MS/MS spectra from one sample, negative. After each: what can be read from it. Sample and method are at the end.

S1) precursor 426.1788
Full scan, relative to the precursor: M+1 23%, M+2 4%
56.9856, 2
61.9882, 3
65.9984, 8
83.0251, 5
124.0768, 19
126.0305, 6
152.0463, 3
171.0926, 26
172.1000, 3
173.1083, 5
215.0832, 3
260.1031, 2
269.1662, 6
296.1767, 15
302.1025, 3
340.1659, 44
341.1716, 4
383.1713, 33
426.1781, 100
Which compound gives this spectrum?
C21H24N5O5-; most likely C21H25N5O5 as [M-H]-. No structure assigned. Confidence 0.96. Observed at 407 s. Collision energy 30.
Peak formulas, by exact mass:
65.9984 C3NO-
83.0251 C3H3N2O-
124.0768 C7H10NO-
126.0305 C4H4N3O2-
152.0463 C6H6N3O2-
171.0926 C11H11N2-
173.1083 C11H13N2-
215.0832 C12H11N2O2-
260.1031 C13H14N3O3-
269.1662 C17H21N2O-
296.1767 C18H22N3O-
302.1025 C16H16NO5-
340.1659 C19H22N3O3-
383.1713 C20H23N4O4-
426.1781 precursor

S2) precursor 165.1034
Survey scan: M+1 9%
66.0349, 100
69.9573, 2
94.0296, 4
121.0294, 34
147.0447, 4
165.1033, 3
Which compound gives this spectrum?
C9H13N2O-; most likely C9H14N2O as [M-H]-. No structure assigned. Confidence 0.97. Observed at 295 s. Collision energy 30.
Peak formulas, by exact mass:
66.0349 C4H4N-
165.1033 precursor

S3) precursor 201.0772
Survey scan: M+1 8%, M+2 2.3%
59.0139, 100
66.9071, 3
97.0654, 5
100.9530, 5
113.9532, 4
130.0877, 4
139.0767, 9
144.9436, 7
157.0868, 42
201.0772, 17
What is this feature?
C9H13O5-; most likely C9H14O5 as [M-H]-. No structure assigned. Confidence 0.98. Observed at 319 s. Collision energy 30.
Peak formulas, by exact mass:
59.0139 C2H3O2-
97.0654 C6H9O-
139.0767 C8H11O2-
157.0868 C8H13O3-
201.0772 precursor

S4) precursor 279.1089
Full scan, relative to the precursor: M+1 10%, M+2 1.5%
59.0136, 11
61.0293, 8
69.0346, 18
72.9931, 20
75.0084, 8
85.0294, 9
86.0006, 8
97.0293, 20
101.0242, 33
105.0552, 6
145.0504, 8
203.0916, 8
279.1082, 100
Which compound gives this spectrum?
Ion formula C11H19O8-; adduct and structure open. Confidence 0.99. Observed at 350 s. Collision energy 30.
Peak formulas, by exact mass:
59.0136 C2H3O2-
61.0293 C2H5O2-
69.0346 C4H5O-
72.9931 C2HO3-
75.0084 C2H3O3-
85.0294 C4H5O2-
97.0293 C5H5O2-
101.0242 C4H5O3-
105.0552 C4H9O3-
145.0504 C6H9O4-
203.0916 C9H15O5-
279.1082 precursor

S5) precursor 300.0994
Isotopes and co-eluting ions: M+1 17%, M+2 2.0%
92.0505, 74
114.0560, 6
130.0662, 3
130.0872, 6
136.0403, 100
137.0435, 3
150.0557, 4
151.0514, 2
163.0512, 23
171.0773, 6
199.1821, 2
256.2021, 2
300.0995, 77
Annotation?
Ion formula C15H14N3O4-; adduct and structure open. Confidence 0.93. Observed at 380 s. Collision energy 30.
Peak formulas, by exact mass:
92.0505 C6H6N-
114.0560 C5H8NO2-
136.0403 C7H6NO2-
163.0512 C8H7N2O2-
300.0995 precursor

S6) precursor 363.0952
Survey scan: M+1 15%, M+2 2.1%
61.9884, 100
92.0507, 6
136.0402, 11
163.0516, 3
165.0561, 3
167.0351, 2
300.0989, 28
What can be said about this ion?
Level 4: C15H15N4O7-. Observed at 380 s. Collision energy 30.
Peak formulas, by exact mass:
92.0507 C6H6N-
136.0402 C7H6NO2-

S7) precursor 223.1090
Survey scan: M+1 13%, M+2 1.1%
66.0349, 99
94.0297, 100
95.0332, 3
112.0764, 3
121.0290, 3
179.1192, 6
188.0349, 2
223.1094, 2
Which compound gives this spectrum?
C11H15N2O3-; most likely C11H16N2O3 as [M-H]-. No structure assigned. Confidence 0.98. Observed at 339 s. Collision energy 30.
Peak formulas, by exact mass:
66.0349 C4H4N-
94.0297 C5H4NO-
179.1192 C10H15N2O-
223.1094 precursor
Candidates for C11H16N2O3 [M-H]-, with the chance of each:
2-amino-6-(2-formylpyrrol-1-yl)hexanoic acid, NC(CCCCn1cccc1C=O)C(=O)O, p=11%
not listed, p=89%

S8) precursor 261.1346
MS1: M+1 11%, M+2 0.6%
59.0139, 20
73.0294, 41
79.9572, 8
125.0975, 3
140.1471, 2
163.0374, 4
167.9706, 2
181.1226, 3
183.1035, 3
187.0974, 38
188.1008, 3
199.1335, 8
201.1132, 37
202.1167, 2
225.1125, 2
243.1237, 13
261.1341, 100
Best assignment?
Ion formula C12H21O6-; adduct and structure open. Confidence 1.00. Observed at 387 s. Collision energy 30.
Peak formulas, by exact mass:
59.0139 C2H3O2-
73.0294 C3H5O2-
125.0975 C8H13O-
181.1226 C11H17O2-
183.1035 C10H15O3-
187.0974 C9H15O4-
199.1335 C11H19O3-
201.1132 C10H17O4-
225.1125 C12H17O4-
243.1237 C12H19O5-
261.1341 precursor

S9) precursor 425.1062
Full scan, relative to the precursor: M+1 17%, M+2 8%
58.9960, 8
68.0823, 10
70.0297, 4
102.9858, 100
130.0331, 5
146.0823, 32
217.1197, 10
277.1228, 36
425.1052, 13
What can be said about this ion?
C15H25N2O8S2- fits the precursor and fragments; [M-H]- of C15H26N2O8S2. Structure not assigned. Observed at 357 s. Collision energy 30.
Peak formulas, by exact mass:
58.9960 C2H3S-
70.0297 C3H4NO-
102.9858 C3H3O2S-
130.0331 C5H8NOS-
146.0823 C6H12NO3-
217.1197 C9H17N2O4-
277.1228 C11H21N2O4S-
425.1052 precursor

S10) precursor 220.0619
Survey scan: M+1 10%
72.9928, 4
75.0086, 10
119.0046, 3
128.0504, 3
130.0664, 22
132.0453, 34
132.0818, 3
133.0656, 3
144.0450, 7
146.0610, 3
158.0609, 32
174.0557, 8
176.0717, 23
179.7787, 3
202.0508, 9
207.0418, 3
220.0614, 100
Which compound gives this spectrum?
Ion formula C11H10NO4-; adduct and structure open. Class: Indoles and derivatives. Confidence 1.00. Observed at 347 s. Collision energy 30.
Peak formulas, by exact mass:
72.9928 C2HO3-
75.0086 C2H3O3-
128.0504 C9H6N-
130.0664 C9H8N-
132.0453 C8H6NO-
132.0818 C9H10N-
133.0656 C9H9O-
144.0450 C9H6NO-
146.0610 C9H8NO-
158.0609 C10H8NO-
174.0557 C10H8NO2-
176.0717 C10H10NO2-
202.0508 C11H8NO3-
220.0614 precursor

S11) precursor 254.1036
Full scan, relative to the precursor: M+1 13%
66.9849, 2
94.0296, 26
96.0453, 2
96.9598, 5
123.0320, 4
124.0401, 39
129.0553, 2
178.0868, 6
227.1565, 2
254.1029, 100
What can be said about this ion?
C12H16NO5-; most likely C12H17NO5 as [M-H]-. No structure assigned. Confidence 0.73. Observed at 358 s. Collision energy 30.
Peak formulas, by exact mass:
94.0296 C5H4NO-
96.0453 C5H6NO-
123.0320 C6H5NO2-•
124.0401 C6H6NO2-
129.0553 C6H9O3-
178.0868 C10H12NO2-
254.1029 precursor
Candidates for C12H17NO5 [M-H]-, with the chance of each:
O=Cc1ccc(CO)n1CCCCC(O)C(=O)O (in silico), p=12%
not listed, p=88%

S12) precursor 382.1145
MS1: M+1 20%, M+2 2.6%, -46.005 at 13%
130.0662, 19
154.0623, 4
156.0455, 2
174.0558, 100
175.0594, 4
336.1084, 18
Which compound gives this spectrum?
Ion formula C17H20NO9-; adduct and structure open. Class: Indoles and derivatives. Confidence 1.00. Observed at 298 s. Collision energy 30.
Peak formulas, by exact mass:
130.0662 C9H8N-
174.0558 C10H8NO2-
336.1084 C16H18NO7-

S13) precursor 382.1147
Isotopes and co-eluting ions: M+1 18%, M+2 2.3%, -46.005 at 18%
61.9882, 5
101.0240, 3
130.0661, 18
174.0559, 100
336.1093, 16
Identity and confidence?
Ion formula C17H20NO9-; adduct and structure open. Class: Indoles and derivatives. Confidence 1.00. Observed at 332 s. Collision energy 30.
Peak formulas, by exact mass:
130.0661 C9H8N-
174.0559 C10H8NO2-
336.1093 C16H18NO7-

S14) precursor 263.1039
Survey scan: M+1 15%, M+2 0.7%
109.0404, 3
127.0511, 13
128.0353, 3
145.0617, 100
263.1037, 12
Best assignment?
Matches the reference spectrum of Phenylacetylglutamine. Formula C13H16N2O4, ion [M-H]-, structure NC(=O)CCC(NC(=O)Cc1ccccc1)C(=O)O. Compound class: Organic acids and derivatives / Carboxylic acids and derivatives. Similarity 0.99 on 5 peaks. Observed at 338 s. Collision energy 30.
Peak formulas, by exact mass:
109.0404 C5H5N2O-
127.0511 C5H7N2O2-
128.0353 C5H6NO3- (*C(CCC(N)=O)C(=O)O)
145.0617 C5H9N2O3- (*NC(CCC(N)=O)C(=O)O)
263.1037 precursor

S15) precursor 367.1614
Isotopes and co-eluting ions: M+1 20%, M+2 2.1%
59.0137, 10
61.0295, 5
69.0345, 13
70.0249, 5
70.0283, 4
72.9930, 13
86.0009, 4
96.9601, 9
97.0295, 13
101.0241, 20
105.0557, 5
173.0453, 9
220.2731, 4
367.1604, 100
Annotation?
Ion formula C15H27O10-; adduct and structure open. Confidence 0.99. Observed at 407 s. Collision energy 30.
Peak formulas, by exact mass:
59.0137 C2H3O2-
61.0295 C2H5O2-
69.0345 C4H5O-
72.9930 C2HO3-
97.0295 C5H5O2-
101.0241 C4H5O3-
105.0557 C4H9O3-
173.0453 C7H9O5-
367.1604 precursor

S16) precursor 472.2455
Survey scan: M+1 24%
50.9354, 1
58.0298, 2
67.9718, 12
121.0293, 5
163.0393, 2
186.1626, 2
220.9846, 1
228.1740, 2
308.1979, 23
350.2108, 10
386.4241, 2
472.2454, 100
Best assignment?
Ion formula C25H34N3O6-; adduct and structure open. Class: Phenols. Confidence 1.00. Observed at 336 s. Collision energy 30.
Peak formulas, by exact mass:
58.0298 C2H4NO-
121.0293 C7H5O2-
163.0393 C9H7O3-
308.1979 C16H26N3O3-
350.2108 C20H30O5-•
472.2454 precursor

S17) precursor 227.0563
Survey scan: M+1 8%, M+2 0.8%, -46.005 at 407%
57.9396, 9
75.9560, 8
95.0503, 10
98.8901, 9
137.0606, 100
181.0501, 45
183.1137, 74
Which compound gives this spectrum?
Ion formula C10H11O6-; adduct and structure open. Confidence 1.00. Observed at 295 s. Collision energy 30.
Peak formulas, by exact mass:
95.0503 C6H7O-
137.0606 C8H9O2-
181.0501 C9H9O4-

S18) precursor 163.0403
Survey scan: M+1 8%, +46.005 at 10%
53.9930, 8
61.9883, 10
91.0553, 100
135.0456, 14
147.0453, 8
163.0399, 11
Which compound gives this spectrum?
C9H7O3-; most likely C9H8O3 as [M-H]-. No structure assigned. Confidence 0.99. Observed at 364 s. Collision energy 30.
Peak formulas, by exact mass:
91.0553 C7H7-
135.0456 C8H7O2-
163.0399 precursor
Candidates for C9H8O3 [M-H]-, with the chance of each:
Phenylpyruvic acid, O=C(O)C(=O)Cc1ccccc1, p=25%
hydroxy cinnamate, O=C(C=Cc1ccccc1)OO, p=4%
not listed, p=71%

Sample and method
Acquired on: Thermo Scientific Q Exactive Plus
